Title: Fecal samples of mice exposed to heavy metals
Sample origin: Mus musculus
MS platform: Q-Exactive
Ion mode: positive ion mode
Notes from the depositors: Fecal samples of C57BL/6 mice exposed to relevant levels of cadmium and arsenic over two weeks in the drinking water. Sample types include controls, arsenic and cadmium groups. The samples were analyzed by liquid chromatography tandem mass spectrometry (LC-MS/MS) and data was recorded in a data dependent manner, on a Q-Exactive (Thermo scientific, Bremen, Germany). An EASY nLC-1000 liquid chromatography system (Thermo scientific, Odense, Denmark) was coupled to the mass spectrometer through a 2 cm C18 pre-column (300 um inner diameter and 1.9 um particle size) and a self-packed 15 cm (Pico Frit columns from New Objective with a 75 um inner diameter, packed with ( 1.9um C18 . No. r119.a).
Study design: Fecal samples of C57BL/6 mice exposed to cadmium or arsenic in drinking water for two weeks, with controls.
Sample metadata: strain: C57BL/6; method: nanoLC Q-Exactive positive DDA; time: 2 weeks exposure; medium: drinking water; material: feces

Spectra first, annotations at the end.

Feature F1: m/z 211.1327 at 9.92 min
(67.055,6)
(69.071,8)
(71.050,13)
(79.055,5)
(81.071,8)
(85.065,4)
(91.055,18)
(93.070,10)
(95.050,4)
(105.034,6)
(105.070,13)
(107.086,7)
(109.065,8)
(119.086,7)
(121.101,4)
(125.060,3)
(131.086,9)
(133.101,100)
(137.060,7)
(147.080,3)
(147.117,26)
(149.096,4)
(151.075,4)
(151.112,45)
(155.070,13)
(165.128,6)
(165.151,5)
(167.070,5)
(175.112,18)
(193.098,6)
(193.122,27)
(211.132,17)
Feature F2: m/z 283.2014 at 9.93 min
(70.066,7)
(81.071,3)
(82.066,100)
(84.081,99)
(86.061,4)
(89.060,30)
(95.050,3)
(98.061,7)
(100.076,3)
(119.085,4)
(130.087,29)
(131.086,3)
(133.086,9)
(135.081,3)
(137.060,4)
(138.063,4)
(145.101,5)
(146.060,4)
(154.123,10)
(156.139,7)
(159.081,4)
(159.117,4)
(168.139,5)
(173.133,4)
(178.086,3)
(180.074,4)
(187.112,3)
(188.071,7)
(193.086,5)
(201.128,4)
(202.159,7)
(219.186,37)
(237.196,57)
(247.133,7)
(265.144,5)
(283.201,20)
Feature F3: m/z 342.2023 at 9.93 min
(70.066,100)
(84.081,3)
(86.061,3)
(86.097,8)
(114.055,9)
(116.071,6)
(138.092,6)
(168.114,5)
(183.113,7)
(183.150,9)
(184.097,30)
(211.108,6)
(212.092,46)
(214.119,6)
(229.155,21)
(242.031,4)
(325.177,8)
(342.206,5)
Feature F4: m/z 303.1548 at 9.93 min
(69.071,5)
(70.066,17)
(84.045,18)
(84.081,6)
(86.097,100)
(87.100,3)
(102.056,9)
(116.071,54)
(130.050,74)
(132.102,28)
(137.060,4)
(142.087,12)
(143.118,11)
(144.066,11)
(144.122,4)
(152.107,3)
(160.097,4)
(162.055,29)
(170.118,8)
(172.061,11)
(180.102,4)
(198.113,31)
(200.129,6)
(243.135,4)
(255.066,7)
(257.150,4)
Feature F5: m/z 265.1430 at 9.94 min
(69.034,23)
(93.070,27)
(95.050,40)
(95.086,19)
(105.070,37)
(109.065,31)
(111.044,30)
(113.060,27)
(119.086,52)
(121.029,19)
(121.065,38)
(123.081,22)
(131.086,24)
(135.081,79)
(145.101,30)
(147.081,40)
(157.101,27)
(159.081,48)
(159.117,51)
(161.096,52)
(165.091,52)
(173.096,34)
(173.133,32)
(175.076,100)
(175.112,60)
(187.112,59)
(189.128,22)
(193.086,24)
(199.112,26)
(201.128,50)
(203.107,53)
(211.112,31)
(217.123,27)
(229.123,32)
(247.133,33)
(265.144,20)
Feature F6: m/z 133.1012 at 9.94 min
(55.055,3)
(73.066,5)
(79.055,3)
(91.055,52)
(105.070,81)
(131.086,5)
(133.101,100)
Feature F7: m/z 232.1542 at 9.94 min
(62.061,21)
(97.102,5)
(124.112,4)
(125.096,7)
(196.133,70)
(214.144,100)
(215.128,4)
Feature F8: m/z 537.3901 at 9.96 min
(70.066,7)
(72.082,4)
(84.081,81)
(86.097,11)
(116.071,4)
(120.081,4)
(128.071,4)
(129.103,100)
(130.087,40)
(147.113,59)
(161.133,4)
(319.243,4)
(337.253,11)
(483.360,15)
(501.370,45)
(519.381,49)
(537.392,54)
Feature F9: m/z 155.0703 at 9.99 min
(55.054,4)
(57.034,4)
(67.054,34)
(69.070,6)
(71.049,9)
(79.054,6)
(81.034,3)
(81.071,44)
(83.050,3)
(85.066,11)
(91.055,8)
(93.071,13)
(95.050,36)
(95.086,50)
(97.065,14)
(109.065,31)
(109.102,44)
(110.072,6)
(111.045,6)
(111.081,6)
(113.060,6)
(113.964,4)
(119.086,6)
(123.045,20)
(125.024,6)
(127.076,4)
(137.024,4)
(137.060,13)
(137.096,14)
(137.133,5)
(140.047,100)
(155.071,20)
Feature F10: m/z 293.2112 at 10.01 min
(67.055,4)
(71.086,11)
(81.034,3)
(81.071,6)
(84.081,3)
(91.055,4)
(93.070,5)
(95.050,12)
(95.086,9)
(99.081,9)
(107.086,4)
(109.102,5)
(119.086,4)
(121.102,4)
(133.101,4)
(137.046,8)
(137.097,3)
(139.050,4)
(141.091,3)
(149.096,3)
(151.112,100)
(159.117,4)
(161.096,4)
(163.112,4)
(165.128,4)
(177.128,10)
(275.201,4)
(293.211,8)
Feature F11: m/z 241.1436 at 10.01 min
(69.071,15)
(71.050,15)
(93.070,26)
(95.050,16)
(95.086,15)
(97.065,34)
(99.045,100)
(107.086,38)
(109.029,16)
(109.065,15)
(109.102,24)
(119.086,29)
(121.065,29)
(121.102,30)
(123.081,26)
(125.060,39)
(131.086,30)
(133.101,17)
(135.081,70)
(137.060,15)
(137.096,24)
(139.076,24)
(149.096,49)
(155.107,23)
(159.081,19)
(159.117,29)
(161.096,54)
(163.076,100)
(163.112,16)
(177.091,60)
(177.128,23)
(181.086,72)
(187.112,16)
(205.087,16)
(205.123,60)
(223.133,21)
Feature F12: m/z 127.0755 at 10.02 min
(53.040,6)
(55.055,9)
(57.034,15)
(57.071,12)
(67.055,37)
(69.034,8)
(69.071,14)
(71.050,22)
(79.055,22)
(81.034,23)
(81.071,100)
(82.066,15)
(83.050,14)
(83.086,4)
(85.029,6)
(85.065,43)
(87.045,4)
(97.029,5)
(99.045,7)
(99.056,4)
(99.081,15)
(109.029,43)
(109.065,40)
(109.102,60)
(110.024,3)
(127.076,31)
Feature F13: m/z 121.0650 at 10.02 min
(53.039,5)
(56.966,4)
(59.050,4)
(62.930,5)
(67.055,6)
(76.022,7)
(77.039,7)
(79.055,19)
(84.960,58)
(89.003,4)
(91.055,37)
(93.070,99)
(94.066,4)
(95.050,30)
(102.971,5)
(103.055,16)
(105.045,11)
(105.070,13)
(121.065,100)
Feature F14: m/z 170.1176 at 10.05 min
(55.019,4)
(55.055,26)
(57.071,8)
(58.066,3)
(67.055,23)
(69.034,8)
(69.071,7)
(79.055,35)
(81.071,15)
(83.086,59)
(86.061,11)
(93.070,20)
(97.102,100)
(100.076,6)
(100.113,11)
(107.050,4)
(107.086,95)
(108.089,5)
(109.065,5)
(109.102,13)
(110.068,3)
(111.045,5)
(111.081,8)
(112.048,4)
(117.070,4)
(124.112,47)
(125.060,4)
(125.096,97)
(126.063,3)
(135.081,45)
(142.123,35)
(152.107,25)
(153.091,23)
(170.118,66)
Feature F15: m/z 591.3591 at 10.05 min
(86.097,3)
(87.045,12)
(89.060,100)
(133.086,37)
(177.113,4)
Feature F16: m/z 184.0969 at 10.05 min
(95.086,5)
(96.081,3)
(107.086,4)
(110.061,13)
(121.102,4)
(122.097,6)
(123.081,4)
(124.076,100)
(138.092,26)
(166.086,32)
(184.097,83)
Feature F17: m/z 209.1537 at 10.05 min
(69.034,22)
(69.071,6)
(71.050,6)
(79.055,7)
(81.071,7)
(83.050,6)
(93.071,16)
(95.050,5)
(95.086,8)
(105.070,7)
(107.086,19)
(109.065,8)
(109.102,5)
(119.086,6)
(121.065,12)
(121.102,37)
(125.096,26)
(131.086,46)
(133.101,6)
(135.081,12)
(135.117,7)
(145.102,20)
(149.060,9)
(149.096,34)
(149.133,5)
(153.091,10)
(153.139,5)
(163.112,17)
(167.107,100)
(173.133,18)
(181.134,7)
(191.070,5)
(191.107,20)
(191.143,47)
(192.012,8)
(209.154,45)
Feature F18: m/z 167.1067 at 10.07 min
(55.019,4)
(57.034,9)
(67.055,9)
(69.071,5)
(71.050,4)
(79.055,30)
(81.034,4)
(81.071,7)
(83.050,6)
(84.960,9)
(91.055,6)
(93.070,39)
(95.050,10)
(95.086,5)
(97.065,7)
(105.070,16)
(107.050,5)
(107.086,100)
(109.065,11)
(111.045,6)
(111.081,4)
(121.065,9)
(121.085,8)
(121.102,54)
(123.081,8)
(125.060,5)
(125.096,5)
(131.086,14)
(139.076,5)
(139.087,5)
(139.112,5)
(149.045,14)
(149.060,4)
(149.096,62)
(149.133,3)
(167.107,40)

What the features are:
F1 (211.1327): C12H18O3, seen as [M+H]+. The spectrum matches Jasmonic acid, CCC=CCC1C(=O)CCC1CC(=O)O (MSI level 2). (Lipids and lipid-like molecules > Fatty Acyls).
Peak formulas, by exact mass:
- 67.055: C5H7+
- 69.071: C5H9+ from *CC=CCC
- 71.050: C4H7O+
- 79.055: C6H7+
- 81.071: C6H9+
- 85.065: C5H9O+
- 91.055: C7H7+
- 93.070: C7H9+
- 95.050: C6H7O+
- 105.070: C8H9+
- 107.086: C8H11+
- 109.065: C7H9O+
- 119.086: C9H11+ (loss of C3H8O3)
- 121.101: C9H13+ (loss of C3H6O3)
- 125.060: C7H9O2+ (loss of C5H10O)
- 131.086: C10H11+ (loss of C2H8O3)
- 133.101: C10H13+ (loss of C2H6O3)
- 137.060: C8H9O2+ (loss of C4H10O)
- 147.117: C11H15+ (loss of CH2O2 + H2O)
- 149.096: C10H13O+ (loss of C2H6O2)
- 151.075: C9H11O2+ (loss of C3H8O)
- 151.112: C10H15O+ from *C1CCC(=O)C1CC=CCC
- 155.070: C8H11O3+ from *CC1C(=O)CCC1CC(=O)O
- 165.128: C11H17O+ (loss of CH2O2)
- 175.112: C12H15O+ (loss of 2 H2O)
- 193.122: C12H17O2+ (loss of H2O)
- 211.132: precursor
F2 (283.2014): Composition C15H27N2O3+; not identified further. Likely class: Carboxylic acids and derivatives.
Peak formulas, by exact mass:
- 70.066: C4H8N+
- 82.066: C5H8N+
- 84.081: C5H10N+
- 86.061: C4H8NO+
- 98.061: C5H8NO+
- 130.087: C6H12NO2+
- 145.101: C11H13+
- 154.123: C9H16NO+
- 156.139: C9H18NO+
- 159.117: C12H15+
- 168.139: C10H18NO+
- 173.133: C13H17+
- 202.159: C14H20N+ (loss of CH7NO3)
- 219.186: C14H23N2+ (loss of CH2O2 + H2O)
- 237.196: C14H25N2O+ (loss of CH2O2)
- 283.201: precursor
F3 (342.2023): Composition C16H28N3O5+; not identified further. Likely class: Carboxylic acids and derivatives.
Peak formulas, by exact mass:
- 70.066: C4H8N+
- 86.097: C5H12N+
- 114.055: C5H8NO2+
- 116.071: C5H10NO2+
- 138.092: C8H12NO+
- 168.114: C8H14N3O+
- 183.113: C9H15N2O2+
- 183.150: C10H19N2O+
- 184.097: C9H14NO3+
- 211.108: C10H15N2O3+
- 212.092: C10H14NO4+
- 214.119: C9H16N3O3+
- 229.155: C11H21N2O3+
- 325.177: C16H25N2O5+ (loss of NH3)
- 342.206: precursor
F4 (303.1548): Ion C13H23N2O6+, likely [M+H]+ of C13H22N2O6; structure open. Likely class: Carboxylic acids and derivatives.
Peak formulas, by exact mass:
- 69.071: C5H9+
- 70.066: C4H8N+
- 84.045: C4H6NO+
- 84.081: C5H10N+
- 86.097: C5H12N+
- 102.056: C4H8NO2+
- 116.071: C5H10NO2+
- 130.050: C5H8NO3+
- 132.102: C6H14NO2+
- 142.087: C7H12NO2+
- 143.118: C7H15N2O+
- 144.066: C6H10NO3+
- 160.097: C7H14NO3+
- 162.055: C9H8NO2+
- 170.118: C9H16NO2+
- 172.061: C7H10NO4+
- 198.113: C10H16NO3+
- 200.129: C10H18NO3+
- 257.150: C12H21N2O4+ (loss of CH2O2)
Structure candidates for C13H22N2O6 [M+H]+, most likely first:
- 0.19 CC(=O)NC(CCC(=O)NC(CC(C)C)C(=O)O)C(=O)O (in silico)
- 0.81 something else
F5 (265.1430): Composition C15H21O4+; not identified further.
Peak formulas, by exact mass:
- 69.034: C4H5O+
- 93.070: C7H9+
- 95.050: C6H7O+
- 95.086: C7H11+
- 105.070: C8H9+
- 109.065: C7H9O+
- 111.044: C6H7O2+
- 113.060: C6H9O2+
- 119.086: C9H11+
- 121.029: C7H5O2+
- 121.065: C8H9O+
- 123.081: C8H11O+
- 131.086: C10H11+
- 135.081: C9H11O+
- 145.101: C11H13+
- 147.081: C10H11O+
- 157.101: C12H13+
- 159.081: C11H11O+
- 159.117: C12H15+
- 161.096: C11H13O+
- 165.091: C10H13O2+
- 173.096: C12H13O+ (loss of C3H8O3)
- 173.133: C13H17+ (loss of C2H4O4)
- 175.076: C11H11O2+ (loss of C4H10O2)
- 175.112: C12H15O+ (loss of C3H6O3)
- 187.112: C13H15O+ (loss of C2H6O3)
- 189.128: C13H17O+ (loss of C2H4O3)
- 193.086: C11H13O3+ (loss of C4H8O)
- 199.112: C14H15O+ (loss of CH6O3)
- 201.128: C14H17O+ (loss of CH2O2 + H2O)
- 203.107: C13H15O2+ (loss of C2H6O2)
- 211.112: C15H15O+ (loss of 3 H2O)
- 217.123: C14H17O2+ (loss of CH4O2)
- 229.123: C15H17O2+ (loss of 2 H2O)
- 247.133: C15H19O3+ (loss of H2O)
- 265.144: precursor
F6 (133.1012): Composition C10H13+; not identified further.
Peak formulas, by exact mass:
- 55.055: C4H7+ (loss of C6H6)
- 91.055: C7H7+ (loss of C3H6)
- 105.070: C8H9+ (loss of C2H4)
- 133.101: precursor
F7 (232.1542): Composition C11H22NO4+; not identified further. Likely class: Hydroxy acids and derivatives.
Peak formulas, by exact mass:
- 62.061: C2H8NO+
- 97.102: C7H13+
- 125.096: C8H13O+
- 196.133: C11H18NO2+ (loss of 2 H2O)
- 214.144: C11H20NO3+ (loss of H2O)
F8 (537.3901): Ion C30H53N2O6+, likely [M+H]+ of C30H52N2O6; structure open. Likely class: Steroids and steroid derivatives.
Peak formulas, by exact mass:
- 70.066: C4H8N+
- 84.081: C5H10N+
- 86.097: C5H12N+
- 120.081: C8H10N+
- 128.071: C6H10NO2+
- 129.103: C6H13N2O+
- 130.087: C6H12NO2+
- 147.113: C6H15N2O2+
- 483.360: C30H47N2O3+ (loss of 3 H2O)
- 501.370: C30H49N2O4+ (loss of 2 H2O)
- 519.381: C30H51N2O5+ (loss of H2O)
- 537.392: precursor
Structure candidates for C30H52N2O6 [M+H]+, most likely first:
- 0.07 Lys-bMCA, CC(CCC(=O)NC(CCCCN)C(=O)O)C1CCC2C3C(O)C(O)C4CC(O)CCC4(C)C3CCC12C (in silico)
- 0.05 Lys-CA, CC(CCC(=O)NC(CCCCN)C(=O)O)C1CCC2C3C(O)CC4CC(O)CCC4(C)C3CC(O)C12C
- 0.88 something else
F9 (155.0703): Composition C8H11O3+; not identified further.
Peak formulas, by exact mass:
- 55.054: C4H7+
- 67.054: C5H7+ (loss of C3H4O3)
- 69.070: C5H9+ (loss of C3H2O3)
- 71.049: C4H7O+ (loss of C4H4O2)
- 79.054: C6H7+ (loss of C2H4O3)
- 81.071: C6H9+ (loss of C2H2O3)
- 85.066: C5H9O+ (loss of C3H2O2)
- 91.055: C7H7+ (loss of CH2O2 + H2O)
- 93.071: C7H9+ (loss of CH2O3)
- 95.050: C6H7O+ (loss of C2H4O2)
- 97.065: C6H9O+ (loss of C2H2O2)
- 109.065: C7H9O+ (loss of CH2O2)
- 111.045: C6H7O2+ (loss of C2H4O)
- 111.081: C7H11O+ (loss of CO2)
- 113.060: C6H9O2+ (loss of C2H2O)
- 123.045: C7H7O2+ (loss of CH4O)
- 125.024: C6H5O3+ (loss of C2H6)
- 127.076: C7H11O2+ (loss of CO)
- 137.060: C8H9O2+ (loss of H2O)
- 140.047: C7H8O3+•
- 155.071: precursor
F10 (293.2112): Composition C18H29O3+; not identified further.
Peak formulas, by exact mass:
- 67.055: C5H7+
- 71.086: C5H11+
- 81.071: C6H9+
- 93.070: C7H9+
- 95.050: C6H7O+
- 95.086: C7H11+
- 99.081: C6H11O+
- 107.086: C8H11+
- 109.102: C8H13+
- 121.102: C9H13+
- 151.112: C10H15O+
- 159.117: C12H15+
- 163.112: C11H15O+
- 177.128: C12H17O+
- 275.201: C18H27O2+ (loss of H2O)
- 293.211: precursor
F11 (241.1436): Composition C13H21O4+; not identified further. Another ion of the same compound would help confirm this.
Peak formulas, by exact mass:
- 69.071: C5H9+
- 71.050: C4H7O+
- 93.070: C7H9+
- 95.050: C6H7O+
- 95.086: C7H11+
- 97.065: C6H9O+
- 99.045: C5H7O2+
- 107.086: C8H11+
- 109.029: C6H5O2+
- 109.065: C7H9O+
- 109.102: C8H13+
- 119.086: C9H11+
- 121.065: C8H9O+
- 121.102: C9H13+
- 123.081: C8H11O+
- 125.060: C7H9O2+
- 131.086: C10H11+
- 133.101: C10H13+
- 135.081: C9H11O+
- 137.060: C8H9O2+
- 137.096: C9H13O+
- 139.076: C8H11O2+
- 149.096: C10H13O+ (loss of C3H8O3)
- 155.107: C9H15O2+ (loss of C4H6O2)
- 159.081: C11H11O+ (loss of C2H10O3)
- 159.117: C12H15+ (loss of CH6O4)
- 161.096: C11H13O+ (loss of C2H8O3)
- 163.076: C10H11O2+ (loss of C3H10O2)
- 163.112: C11H15O+ (loss of C2H6O3)
- 177.091: C11H13O2+ (loss of C2H8O2)
- 177.128: C12H17O+ (loss of CH2O2 + H2O)
- 181.086: C10H13O3+ (loss of C3H8O)
- 187.112: C13H15O+ (loss of 3 H2O)
- 205.123: C13H17O2+ (loss of 2 H2O)
- 223.133: C13H19O3+ (loss of H2O)
F12 (127.0755): Composition C7H11O2+; not identified further.
Peak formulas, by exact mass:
- 53.040: C4H5+ (loss of C3H6O2)
- 55.055: C4H7+ (loss of C3H4O2)
- 57.034: C3H5O+ (loss of C4H6O)
- 57.071: C4H9+ (loss of C3H2O2)
- 67.055: C5H7+ (loss of C2H4O2)
- 69.034: C4H5O+ (loss of C3H6O)
- 69.071: C5H9+ (loss of C2H2O2)
- 71.050: C4H7O+ (loss of C3H4O)
- 79.055: C6H7+ (loss of CH4O2)
- 81.034: C5H5O+ (loss of C2H6O)
- 81.071: C6H9+ (loss of CH2O2)
- 83.050: C5H7O+ (loss of C2H4O)
- 85.029: C4H5O2+ (loss of C3H6)
- 85.065: C5H9O+ (loss of C2H2O)
- 87.045: C4H7O2+ (loss of C3H4)
- 97.029: C5H5O2+ (loss of C2H6)
- 99.045: C5H7O2+ (loss of C2H4)
- 99.081: C6H11O+ (loss of CO)
- 109.065: C7H9O+ (loss of H2O)
- 127.076: precursor
F13 (121.0650): Composition C8H9O+; not identified further. May be an in-source fragment.
Peak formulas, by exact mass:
- 53.039: C4H5+ (loss of C4H4O)
- 67.055: C5H7+ (loss of C3H2O)
- 77.039: C6H5+ (loss of C2H4O)
- 79.055: C6H7+ (loss of C2H2O)
- 91.055: C7H7+ (loss of CH2O)
- 93.070: C7H9+ (loss of CO)
- 95.050: C6H7O+ (loss of C2H2)
- 103.055: C8H7+ (loss of H2O)
- 121.065: precursor
F14 (170.1176): Composition C9H16NO2+; not identified further.
Peak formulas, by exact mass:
- 55.055: C4H7+
- 57.071: C4H9+
- 67.055: C5H7+
- 69.034: C4H5O+
- 69.071: C5H9+
- 79.055: C6H7+ (loss of C3H9NO2)
- 81.071: C6H9+ (loss of C3H7NO2)
- 83.086: C6H11+ (loss of C3H5NO2)
- 86.061: C4H8NO+ (loss of C5H8O)
- 93.070: C7H9+ (loss of C2H7NO2)
- 97.102: C7H13+ (loss of C2H3NO2)
- 100.076: C5H10NO+ (loss of C4H6O)
- 100.113: C6H14N+ (loss of C3H2O2)
- 107.086: C8H11+ (loss of CH5NO2)
- 109.065: C7H9O+ (loss of C2H7NO)
- 109.102: C8H13+ (loss of CH3NO2)
- 111.045: C6H7O2+ (loss of C3H9N)
- 111.081: C7H11O+ (loss of C2H5NO)
- 124.112: C8H14N+ (loss of CH2O2)
- 125.096: C8H13O+ (loss of CH3NO)
- 135.081: C9H11O+ (loss of H2O + NH3)
- 142.123: C8H16NO+ (loss of CO)
- 152.107: C9H14NO+ (loss of H2O)
- 153.091: C9H13O2+ (loss of NH3)
- 170.118: precursor
F15 (591.3591): [M+H]+ of C26H54O14. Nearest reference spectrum HO-PEG13-OH, OCCOCCOCCOCCOCCOCCOCCOCCOCCOCCOCCOCCOCCO; the fit is partial, so an isomer is as likely.
Peak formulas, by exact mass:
- 87.045: C4H7O2+
- 89.060: C4H9O2+
- 133.086: C6H13O3+
- 177.113: C8H17O4+
F16 (184.0969): Ion C9H14NO3+, likely [M+H]+ of C9H13NO3; structure open.
Peak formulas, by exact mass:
- 95.086: C7H11+ (loss of C2H3NO3)
- 107.086: C8H11+ (loss of CH3NO3)
- 110.061: C6H8NO+ (loss of C3H6O2)
- 122.097: C8H12N+ (loss of CH2O3)
- 123.081: C8H11O+ (loss of CH3NO2)
- 124.076: C7H10NO+ (loss of C2H4O2)
- 138.092: C8H12NO+ (loss of CH2O2)
- 166.086: C9H12NO2+ (loss of H2O)
- 184.097: precursor
Structure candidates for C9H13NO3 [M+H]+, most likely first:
- 0.07 CC1(C)OC(=O)C2C(=O)NCCC21
- 0.04 O=C(O)CC12CCCN1C(=O)CC2 (in silico)
- 0.89 something else
F17 (209.1537): Composition C13H21O2+; not identified further.
Peak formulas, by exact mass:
- 69.034: C4H5O+
- 69.071: C5H9+
- 71.050: C4H7O+
- 79.055: C6H7+
- 81.071: C6H9+
- 83.050: C5H7O+
- 93.071: C7H9+
- 95.050: C6H7O+
- 95.086: C7H11+
- 105.070: C8H9+
- 107.086: C8H11+
- 109.065: C7H9O+
- 109.102: C8H13+
- 119.086: C9H11+ (loss of C4H10O2)
- 121.065: C8H9O+ (loss of C5H12O)
- 121.102: C9H13+ (loss of C4H8O2)
- 125.096: C8H13O+ (loss of C5H8O)
- 131.086: C10H11+ (loss of C3H10O2)
- 133.101: C10H13+ (loss of C3H8O2)
- 135.081: C9H11O+ (loss of C4H10O)
- 135.117: C10H15+ (loss of C3H6O2)
- 145.102: C11H13+ (loss of C2H8O2)
- 149.096: C10H13O+ (loss of C3H8O)
- 149.133: C11H17+ (loss of C2H4O2)
- 153.091: C9H13O2+ (loss of C4H8)
- 163.112: C11H15O+ (loss of C2H6O)
- 167.107: C10H15O2+ (loss of C3H6)
- 173.133: C13H17+ (loss of 2 H2O)
- 191.143: C13H19O+ (loss of H2O)
- 209.154: precursor
F18 (167.1067): Composition C10H15O2+; not identified further.
Peak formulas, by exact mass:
- 57.034: C3H5O+
- 67.055: C5H7+
- 69.071: C5H9+ (loss of C5H6O2)
- 79.055: C6H7+ (loss of C4H8O2)
- 81.071: C6H9+ (loss of C4H6O2)
- 83.050: C5H7O+ (loss of C5H8O)
- 91.055: C7H7+ (loss of C3H8O2)
- 93.070: C7H9+ (loss of C3H6O2)
- 95.050: C6H7O+ (loss of C4H8O)
- 95.086: C7H11+ (loss of C3H4O2)
- 97.065: C6H9O+ (loss of C4H6O)
- 105.070: C8H9+ (loss of C2H6O2)
- 107.050: C7H7O+ (loss of C3H8O)
- 107.086: C8H11+ (loss of C2H4O2)
- 109.065: C7H9O+ (loss of C3H6O)
- 111.045: C6H7O2+ (loss of C4H8)
- 121.065: C8H9O+ (loss of C2H6O)
- 121.102: C9H13+ (loss of CH2O2)
- 123.081: C8H11O+ (loss of C2H4O)
- 125.060: C7H9O2+ (loss of C3H6)
- 125.096: C8H13O+ (loss of C2H2O)
- 131.086: C10H11+ (loss of 2 H2O)
- 139.076: C8H11O2+ (loss of C2H4)
- 139.112: C9H15O+ (loss of CO)
- 149.096: C10H13O+ (loss of H2O)
- 167.107: precursor
